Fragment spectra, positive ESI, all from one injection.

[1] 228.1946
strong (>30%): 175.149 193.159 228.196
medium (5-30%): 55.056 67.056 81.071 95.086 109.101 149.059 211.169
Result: Main product ions: 193.159 C13H21O+, 175.149 C13H19+. Ion formula C13H26NO2+; adduct and structure open. Class: Fatty Acyls. (p = 1.00). RT 0.1 min.

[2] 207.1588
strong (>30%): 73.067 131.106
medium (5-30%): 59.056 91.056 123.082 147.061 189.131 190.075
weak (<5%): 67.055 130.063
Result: No annotation. RT 0.5 min.

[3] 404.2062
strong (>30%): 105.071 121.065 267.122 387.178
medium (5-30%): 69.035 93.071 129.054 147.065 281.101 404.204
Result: Assigned ions: 387.178 C22H27O6+, 121.065 C8H9O+, 105.071 C8H9+. C22H30NO6+; most likely C22H26O6 as [M+NH4]+. No structure assigned. (p = 0.99). RT 0.5 min.
Possible structures for C22H26O6 [M+NH4]+ (probability): 47% Cc1ccc(C2OC3COC(c4ccc(C)cc4)OC3C(C(O)CO)O2)cc1; 6% Cc1cccc(C2OC3COC(c4cccc(C)c4)OC3C(C(O)CO)O2)c1; 5% Cc1ccccc1C1OC2COC(c3ccccc3C)OC2C(C(O)CO)O1; 4% Cc1ccc(C2OCC(C3OC(c4ccc(C)cc4)OC3C(O)CO)O2)cc1; 38% none of these

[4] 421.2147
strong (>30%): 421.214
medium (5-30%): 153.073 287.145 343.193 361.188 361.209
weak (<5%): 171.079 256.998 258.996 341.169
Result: Not annotated. RT 0.9 min.

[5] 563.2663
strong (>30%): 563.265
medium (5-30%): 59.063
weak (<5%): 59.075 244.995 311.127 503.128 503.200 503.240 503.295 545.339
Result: No confident match or formula. RT 1.0 min.

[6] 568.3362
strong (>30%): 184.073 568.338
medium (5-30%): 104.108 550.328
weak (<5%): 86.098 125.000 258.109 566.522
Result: LPC 22:6, C30H50NO7P, [M+H]+; lysophosphatidylcholine by its class-specific fragments. RT 1.2 min.

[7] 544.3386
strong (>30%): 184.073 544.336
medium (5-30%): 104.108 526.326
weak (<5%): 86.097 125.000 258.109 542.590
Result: lysophosphatidylcholine; LPC 20:4; C28H50NO7P; [M+H]+. RT 1.2 min.

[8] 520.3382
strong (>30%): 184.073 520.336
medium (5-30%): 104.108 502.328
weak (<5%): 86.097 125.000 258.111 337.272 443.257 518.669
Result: LPC 18:2, C26H50NO7P, [M+H]+; lysophosphatidylcholine by its class-specific fragments. RT 1.5 min.

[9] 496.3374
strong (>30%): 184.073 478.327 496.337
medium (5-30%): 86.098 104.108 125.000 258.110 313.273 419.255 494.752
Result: Main product ions: 478.327 C24H49NO6P+, 184.073 C5H15NO4P+, 104.108 C5H14NO+. LPC 16:0, C24H50NO7P, [M+H]+; lysophosphatidylcholine by its class-specific fragments. RT 1.6 min.

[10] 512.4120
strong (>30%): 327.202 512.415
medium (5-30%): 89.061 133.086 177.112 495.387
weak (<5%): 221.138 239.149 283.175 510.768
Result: C26H58NO8+; most likely C26H54O8 as [M+NH4]+. No structure assigned. (p = 0.97). RT 1.7 min.
Possible structures for C26H54O8 [M+NH4]+ (probability): 18% Dodecylheptaglycol, CCCCCCCCCCCCOCCOCCOCCOCCOCCOCCOCCO; 7% CCCCCCCCCCC(C)OCCOCCOCCOCCOCCOCCOCCO (in silico); 6% CCCCCCCC(CCCC)OCCOCCOCCOCCOCCOCCOCCO; 69% none of these

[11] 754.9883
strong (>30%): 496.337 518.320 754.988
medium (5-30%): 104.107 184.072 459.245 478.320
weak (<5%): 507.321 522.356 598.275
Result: Unknown. RT 1.7 min.

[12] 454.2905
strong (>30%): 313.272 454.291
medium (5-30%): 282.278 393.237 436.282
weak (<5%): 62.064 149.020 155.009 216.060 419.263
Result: LPE 16:0, C21H44NO7P, [M+H]+; lysophosphatidylethanolamine by its class-specific fragments. RT 1.7 min.

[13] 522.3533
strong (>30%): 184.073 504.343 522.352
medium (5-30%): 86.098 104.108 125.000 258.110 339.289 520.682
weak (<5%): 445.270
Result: Level 3: LPC 18:1 | C26H52NO7P | [M+H]+. The chain is known only by its carbons and double bonds. RT 1.7 min.

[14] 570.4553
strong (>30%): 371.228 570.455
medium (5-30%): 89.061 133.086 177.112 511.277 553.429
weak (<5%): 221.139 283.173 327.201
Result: C29H64NO9+; most likely C29H60O9 as [M+NH4]+. No structure assigned. Class: Organooxygen compounds. (p = 0.96). RT 1.9 min.
Possible structures for C29H60O9 [M+NH4]+ (probability): 23% CCCCCCCCCCCC(C)OCCOCCOCCOCCOCCOCCOCCOCCO; 6% CCCCCCCCCCCCCOCCOCCOCCOCCOCCOCCOCCOCCO; 3% CCCCCCC(CCCCCC)OCCOCCOCCOCCOCCOCCOCCOCCO (in silico); 68% none of these

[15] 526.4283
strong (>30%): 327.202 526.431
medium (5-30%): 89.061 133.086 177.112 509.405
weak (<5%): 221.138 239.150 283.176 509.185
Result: Fragments: 509.405 C27H57O8+, 327.202 C14H31O8+, 283.176 C12H27O7+. Ion formula C27H60NO8+; adduct and structure open. (p = 0.96). RT 2.0 min.

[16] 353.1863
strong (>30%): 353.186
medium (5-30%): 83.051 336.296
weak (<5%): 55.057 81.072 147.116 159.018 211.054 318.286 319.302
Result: Not annotated. RT 2.1 min.

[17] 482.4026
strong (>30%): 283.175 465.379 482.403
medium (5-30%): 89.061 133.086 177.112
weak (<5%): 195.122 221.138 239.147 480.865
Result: Peaks explained: 465.379 C25H53O7+, 283.175 C12H27O7+, 239.147 C10H23O6+. C25H56NO7+; most likely C25H52O7 as [M+NH4]+. No structure assigned. Class: Organooxygen compounds. (p = 0.94). RT 2.1 min.
Possible structures for C25H52O7 [M+NH4]+ (probability): 20% CCCCCCCCCCCCCOCCOCCOCCOCCOCCOCCO; 10% CCCCCCCCCCCC(C)OCCOCCOCCOCCOCCOCCO (in silico); 70% none of these

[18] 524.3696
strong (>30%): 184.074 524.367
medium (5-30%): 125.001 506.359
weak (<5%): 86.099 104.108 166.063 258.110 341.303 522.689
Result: Lipid LPC 18:0 (C26H54NO7P, [M+H]+), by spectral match. RT 2.2 min.

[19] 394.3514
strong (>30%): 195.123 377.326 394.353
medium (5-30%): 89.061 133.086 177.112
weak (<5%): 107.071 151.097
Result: Fragments: 377.326 C21H45O5+, 195.123 C8H19O5+, 151.097 C6H15O4+. C21H48NO5+; most likely C21H44O5 as [M+NH4]+. No structure assigned. Class: Organooxygen compounds. (p = 0.95). RT 2.2 min.
Possible structures for C21H44O5 [M+NH4]+ (probability): 26% 2-[2-[2-(2-tridecoxyethoxy)ethoxy]ethoxy]ethanol, CCCCCCCCCCCCCOCCOCCOCCOCCO; 3% 2-[2-[2-[2-(11-methyldodecoxy)ethoxy]ethoxy]ethoxy]ethanol, CC(C)CCCCCCCCCCOCCOCCOCCOCCO; 71% none of these

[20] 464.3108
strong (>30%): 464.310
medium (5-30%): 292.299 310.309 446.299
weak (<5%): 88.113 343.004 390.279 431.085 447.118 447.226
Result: [M+H]+ of LPE O-18:2, C23H46NO6P. (p = 0.95). RT 2.2 min.

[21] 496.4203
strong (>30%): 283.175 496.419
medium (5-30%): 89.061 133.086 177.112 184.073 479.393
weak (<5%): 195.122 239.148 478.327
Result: C26H58NO7+; most likely C26H54O7 as [M+NH4]+. No structure assigned. Class: Organooxygen compounds. (p = 0.99). RT 2.5 min.
Possible structures for C26H54O7 [M+NH4]+ (probability): 30% 3,6,9,12,15,18-Hexaoxadotriacontan-1-ol, CCCCCCCCCCCCCCOCCOCCOCCOCCOCCOCCO; 7% CCCCCCCCCCCCC(C)OCCOCCOCCOCCOCCOCCO (in silico); 63% none of these

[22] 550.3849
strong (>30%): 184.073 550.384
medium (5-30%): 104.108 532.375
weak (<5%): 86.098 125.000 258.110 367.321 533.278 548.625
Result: Fragments: 532.375 C28H55NO6P+, 184.073 C5H15NO4P+. [M+H]+ of LPC 20:1, C28H56NO7P (rule-based lipid annotation). RT 2.6 min.

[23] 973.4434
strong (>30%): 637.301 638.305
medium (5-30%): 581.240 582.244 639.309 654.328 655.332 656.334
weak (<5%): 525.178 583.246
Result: Unknown. RT 2.7 min.

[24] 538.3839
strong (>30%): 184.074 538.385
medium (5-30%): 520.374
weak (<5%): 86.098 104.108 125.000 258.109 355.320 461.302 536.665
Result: Fragment formulas: 520.374 C27H55NO6P+, 184.074 C5H15NO4P+. [M+H]+ of LPC 19:0, C27H56NO7P (rule-based lipid annotation). The spectrum gives chain length, not branching or attachment site. RT 2.7 min.

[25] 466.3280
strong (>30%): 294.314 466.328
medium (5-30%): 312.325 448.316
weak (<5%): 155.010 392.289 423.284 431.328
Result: Main product ions: 312.325 C20H42NO+, 294.314 C20H40N+. C23H49NO6P+; most likely C23H48NO6P as [M+H]+. No structure assigned. Class: Glycerophospholipids. (p = 0.98). RT 2.9 min.

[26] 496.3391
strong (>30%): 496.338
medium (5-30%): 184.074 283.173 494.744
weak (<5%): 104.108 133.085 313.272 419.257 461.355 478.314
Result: Peaks explained: 419.257 C21H40O6P+, 313.272 C19H37O3+, 184.074 C5H15NO4P+, 104.108 C5H14NO+. lysophosphatidylcholine; LPC 16:0; C24H50NO7P; [M+H]+. RT 3.4 min.

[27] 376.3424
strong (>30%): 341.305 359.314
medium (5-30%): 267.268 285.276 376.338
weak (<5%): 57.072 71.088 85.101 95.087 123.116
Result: Fragment formulas: 359.314 C21H43O4+, 341.305 C21H41O3+, 267.268 C18H35O+. C21H46NO4+; most likely C21H42O4 as [M+NH4]+. No structure assigned. Class: Glycerolipids. (p = 1.00). RT 3.7 min.

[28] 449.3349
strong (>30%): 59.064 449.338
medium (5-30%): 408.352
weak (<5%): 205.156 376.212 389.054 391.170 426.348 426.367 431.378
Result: No annotation. RT 3.8 min.

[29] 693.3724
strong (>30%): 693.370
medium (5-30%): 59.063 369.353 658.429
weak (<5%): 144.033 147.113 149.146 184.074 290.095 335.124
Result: No confident match or formula. RT 3.8 min.

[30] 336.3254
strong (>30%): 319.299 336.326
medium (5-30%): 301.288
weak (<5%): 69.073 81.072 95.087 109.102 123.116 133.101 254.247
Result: Peaks explained: 319.299 C22H39O+, 301.288 C22H37+, 95.087 C7H11+. Ion formula C22H42NO+; adduct and structure open. (p = 0.99). RT 3.9 min.

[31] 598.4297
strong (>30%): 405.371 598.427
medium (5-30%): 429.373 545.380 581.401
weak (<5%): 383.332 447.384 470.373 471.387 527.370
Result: C33H60NO8+; most likely C33H56O8 as [M+NH4]+. No structure assigned. (p = 0.95). RT 3.9 min.
Possible structures for C33H56O8 [M+NH4]+ (probability): 21% CCCCCCCCCCCCCCCCCCCCCc1cc(O)cc(OC2OC(C(=O)O)C(O)C(O)C2O)c1 (in silico); 79% none of these

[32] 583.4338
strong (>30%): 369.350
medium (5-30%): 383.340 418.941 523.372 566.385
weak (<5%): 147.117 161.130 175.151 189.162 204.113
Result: Unknown. RT 4.0 min.

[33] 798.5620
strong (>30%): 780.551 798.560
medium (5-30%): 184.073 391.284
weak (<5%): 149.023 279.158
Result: C44H81NO9P+; most likely C44H80NO9P as [M+H]+. No structure assigned. Class: Glycerophospholipids. (p = 0.91). RT 4.0 min.

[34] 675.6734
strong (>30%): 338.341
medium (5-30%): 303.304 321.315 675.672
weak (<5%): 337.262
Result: Ion formula C44H87N2O2+; adduct and structure open. Class: Fatty Acyls. (p = 0.98). RT 4.5 min.

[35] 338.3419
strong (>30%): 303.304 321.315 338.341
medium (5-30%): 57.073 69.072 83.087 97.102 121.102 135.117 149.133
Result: Ion formula C22H44NO+; adduct and structure open. Class: Fatty Acyls. (p = 1.00). RT 4.5 min.

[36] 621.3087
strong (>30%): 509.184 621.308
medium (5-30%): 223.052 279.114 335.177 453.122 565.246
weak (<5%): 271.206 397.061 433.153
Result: Fragments: 565.246 C29H43O7P2+, 509.184 C25H35O7P2+. C33H51O7P2+; most likely C33H50O7P2 as [M+H]+. No structure assigned. Class: Benzene and substituted derivatives. (p = 0.94). RT 4.7 min.
Possible structures for C33H50O7P2 [M+H]+ (probability): 30% CC(C)(C)c1ccc(OP2OCC3(CO2)COP(=O)(Oc2ccc(C(C)(C)C)cc2C(C)(C)C)OC3)c(C(C)(C)C)c1; 4% CC(C)(C)c1ccc(OP2(=O)OCC3(CO2)COP(=O)(c2ccc(C(C)(C)C)cc2C(C)(C)C)OC3)c(C(C)(C)C)c1 (in silico); 66% none of these

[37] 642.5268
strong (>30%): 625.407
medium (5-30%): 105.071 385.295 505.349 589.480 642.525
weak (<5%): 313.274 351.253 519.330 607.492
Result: Not annotated. RT 5.0 min.

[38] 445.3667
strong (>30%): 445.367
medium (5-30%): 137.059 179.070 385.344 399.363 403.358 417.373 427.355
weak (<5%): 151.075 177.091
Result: Peaks explained: 427.355 C29H47O2+, 417.373 C28H49O2+. Ion formula C29H49O3+; adduct and structure open. Class: Prenol lipids. (p = 0.97). RT 5.0 min.

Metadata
Species: Rattus norvegicus
Sample: method: reversed phase LC-QTOF; feeding state: Fast; time: 52 weeks of diet; genotype: high capacity runner; treatment: caloric restriction 40%; material: plasma
Title: Metabolomics Workbench ST000758 - GNPS - Effects of caloric restriction in HCR/LCR rats
Tags: Metabolomics Workbench, ST000758, MS analysis
